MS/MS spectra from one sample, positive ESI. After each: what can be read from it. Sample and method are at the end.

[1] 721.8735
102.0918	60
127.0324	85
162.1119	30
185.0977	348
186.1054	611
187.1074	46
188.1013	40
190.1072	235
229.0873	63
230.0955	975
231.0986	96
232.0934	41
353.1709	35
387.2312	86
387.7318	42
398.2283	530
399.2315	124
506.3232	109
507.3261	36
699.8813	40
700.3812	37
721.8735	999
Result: Unassigned. tR 402 s.

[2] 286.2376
67.0549	6
69.0700	6
79.0540	9	C6H7+
81.0702	26	C6H9+
83.0857	39	C6H11+
91.0544	6
93.0698	25	C7H9+
95.0856	55	C7H11+
97.1012	14	C7H13+
107.0856	25	C8H11+
109.1011	94	C8H13+
112.1122	5
121.1011	37	C9H13+
123.1166	26	C9H15+
124.1125	12	C8H14N+
126.1276	8	C8H16N+
135.1164	39	C10H15+
138.1277	14	C9H16N+
139.1115	7	C9H15O+
142.1223	8	C8H16NO+
149.1327	11	C11H17+
156.1381	7	C9H18NO+
186.1487	6
191.1796	13	C14H23+ loss of C2H9NO3
208.2060	85	C14H26N+ loss of C2H6O3
209.2093	14
226.2163	147	C14H28NO+ loss of C2H4O2
227.2193	22
268.2271	94	C16H30NO2+ loss of H2O
269.2303	14
286.2373	999	C16H32NO3+ precursor
Result: C16H32NO3+; most likely C16H31NO3 as [M+H]+. No structure assigned. Estimated probability 0.75. tR 405 s.

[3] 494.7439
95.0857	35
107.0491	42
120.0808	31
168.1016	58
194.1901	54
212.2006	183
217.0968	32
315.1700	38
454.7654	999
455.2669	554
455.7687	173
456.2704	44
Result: No annotation. tR 408 s.

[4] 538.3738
93.0698	5	C7H9+
95.0857	10	C7H11+
107.0857	5	C8H11+
110.0965	8	C7H12N+
112.1119	7	C7H14N+
128.1070	10	C7H14NO+
281.1735	17	C16H25O4+
334.2745	11	C21H36NO2+
378.3015	6
494.3837	7	C29H52NO5+ loss of CO2
502.3536	17	C30H48NO5+ loss of 2 H2O
520.3641	109	C30H50NO6+ loss of H2O
521.3669	32
522.3694	6
535.3433	8
536.3571	16
538.3743	999	C30H52NO7+ precursor
Result: Best ion formula, uncertain: C30H52NO7+. Estimated probability 0.69. tR 421 s.

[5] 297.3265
240.2683	63	C16H34N+ loss of C3H7N
241.2713	13
252.2680	171	C17H34N+ loss of C2H7N
253.2708	29
280.2994	161	C19H38N+ loss of NH3
281.3028	40
295.3111	14
297.3259	999	C19H41N2+ precursor
Result: C19H41N2+; most likely C19H40N2 as [M+H]+. No structure assigned. Estimated probability 0.90. tR 430 s.
Ranked candidates for C19H40N2 [M+H]+: N'-[(Z)-hexadec-9-enyl]propane-1,3-diamine, CCCCCCC=CCCCCCCCCNCCCN 0.20 | 1,5-diazacyclohenicosane, C1CCCCCCCCNCCCNCCCCCCC1 0.07 | NCCCN1CCCCCCCCCCCCCCCC1 (in silico) 0.03 | something else 0.70

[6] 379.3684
70.0658	26	C4H8N+
72.0807	77	C4H10N+
84.0811	182	C5H10N+
86.0968	37	C5H12N+
95.0858	22	C7H11+
98.0968	31	C6H12N+
138.1275	65	C9H16N+
169.1697	81	C10H21N2+
279.1567	37
347.0935	32
361.3587	42	C24H45N2+ loss of H2O
379.3684	999	C24H47N2O+ precursor
Result: C24H47N2O+; most likely C24H46N2O as [M+H]+. No structure assigned. Estimated probability 0.72. tR 452 s.

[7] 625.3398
75.0442	132	C3H7O2+
97.0651	80	C6H9O+
99.0441	372	C5H7O2+
101.0597	194	C5H9O2+
102.0912	87	C5H12NO+
113.0597	49	C6H9O2+
115.0754	50	C6H11O2+
125.0596	131
129.0914	97	C7H13O2+
145.0857	170	C7H13O3+
157.0858	245	C8H13O3+
189.1119	999	C9H17O4+
190.1084	360	C11H14N2O+•
191.1111	42
201.1277	57
218.1542	30
235.1073	33
353.1701	51	C26H22F+
398.2290	450	C24H32NO4+
399.2309	98
456.2692	102
457.2722	33
504.2706	32
506.3222	63
513.2792	48
607.3295	199	C39H44FN2O3+ loss of H2O
607.8312	128
608.3316	37
608.4431	30
622.0308	174
623.0328	42
Result: Best formula C39H45FN2O4 as [M+H]+; not identified further. tR 456 s.

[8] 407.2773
111.0417	50	C4H8NaO2+
123.0422	29	C5H8NaO2+
125.0571	29	C5H10NaO2+
228.2223	27
305.2091	312
306.2113	59
319.2247	203
320.2283	37
405.2617	105
407.2770	999	C22H40NaO5+ precursor
Result: C22H40NaO5+; most likely C22H40O5 as [M+Na]+. No structure assigned. Estimated probability 0.95. tR 472 s.

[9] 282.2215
79.0546	26	C6H7+
91.0547	29	C7H7+
93.0574	72	C6H7N+•
94.0641	44	C6H8N+
106.0654	109	C7H8N+
107.0730	57	C7H9N+•
109.1008	29	C8H13+
118.0658	33
130.0654	23	C9H8N+
132.0807	45	C9H10N+
160.1123	23	C11H14N+
187.1349	50	C13H17N+•
268.2062	30	C19H26N+ loss of CH2
282.2215	999	C20H28N+ precursor
Result: C20H28N+; most likely C20H27N as [M+H]+. No structure assigned. Class: Pyridines and derivatives. Estimated probability 0.94. tR 474 s.

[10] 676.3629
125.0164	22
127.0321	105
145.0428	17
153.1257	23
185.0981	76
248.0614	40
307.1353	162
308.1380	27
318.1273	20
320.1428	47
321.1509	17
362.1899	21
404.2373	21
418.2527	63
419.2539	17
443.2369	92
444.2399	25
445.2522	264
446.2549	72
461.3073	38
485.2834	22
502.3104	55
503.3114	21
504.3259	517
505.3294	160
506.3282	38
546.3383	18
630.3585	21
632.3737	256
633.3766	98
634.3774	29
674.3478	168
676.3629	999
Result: No confident match or formula. tR 482 s.

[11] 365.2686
71.0497	156	C4H7O+
79.0543	377	C6H7+
81.0697	145	C6H9+
83.0860	118	C6H11+
87.0442	111	C4H7O2+
89.0603	80
91.0541	230	C7H7+
93.0700	353	C7H9+
95.0856	346	C7H11+
105.0700	191	C8H9+
107.0491	999	C7H7O+
107.0855	339	C8H11+
108.0530	82
109.1012	515	C8H13+
111.0804	154	C7H11O+
119.0853	195	C9H11+
121.1009	106	C9H13+
123.0803	328	C8H11O+
123.1166	116	C9H15+
129.0911	100	C7H13O2+
131.0858	93	C10H11+
133.1008	181	C10H13+
135.0805	827	C9H11O+
135.1165	117	C10H15+
136.0841	82
137.0954	87	C9H13O+
145.1014	91	C11H13+
147.1170	87	C11H15+
149.0959	222	C10H13O+
155.1062	82	C9H15O2+
175.1486	113	C13H19+
219.1741	446	C15H23O+
220.1773	83
261.2214	131	C18H29O+
263.2003	133	C17H27O2+
365.2691	792	C22H37O4+ precursor
Result: Composition C22H37O4+; not identified further. Estimated probability 1.00. tR 497 s.

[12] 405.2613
111.0418	30	C4H8NaO2+
123.0422	25	C5H8NaO2+
303.1929	333
304.1958	63
317.2092	211
318.2118	41
403.2373	22
405.2611	999	C22H38NaO5+ precursor
Result: C22H38NaO5+; most likely C22H38O5 as [M+Na]+. No structure assigned. Estimated probability 0.97. tR 498 s.
Ranked candidates for C22H38O5 [M+Na]+: CC(C)C(CC=C1C(=O)OC(CO)(COC(=O)C(C)(C)C)C1(C)C)C(C)C 0.13 | CC(C)CC(CC=C1CC(CO)(COC(=O)C(C)(C)C)OC1=O)CC(C)C 0.12 | [4-(4-pentanoyloxycyclohexyl)oxycyclohexyl] pentanoate, CCCCC(=O)OC1CCC(OC2CCC(OC(=O)CCCC)CC2)CC1 0.05 | something else 0.70

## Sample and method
Source: Discodermia (sponge)
Preparation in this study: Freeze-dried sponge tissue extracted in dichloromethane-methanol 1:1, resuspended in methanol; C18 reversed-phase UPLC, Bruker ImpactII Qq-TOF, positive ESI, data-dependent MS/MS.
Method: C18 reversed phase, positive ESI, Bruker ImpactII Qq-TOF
Setting: Solomon Islands
Material: frozen sponge tissue
Extract: dichloromethane-methanol (1:1)
Title: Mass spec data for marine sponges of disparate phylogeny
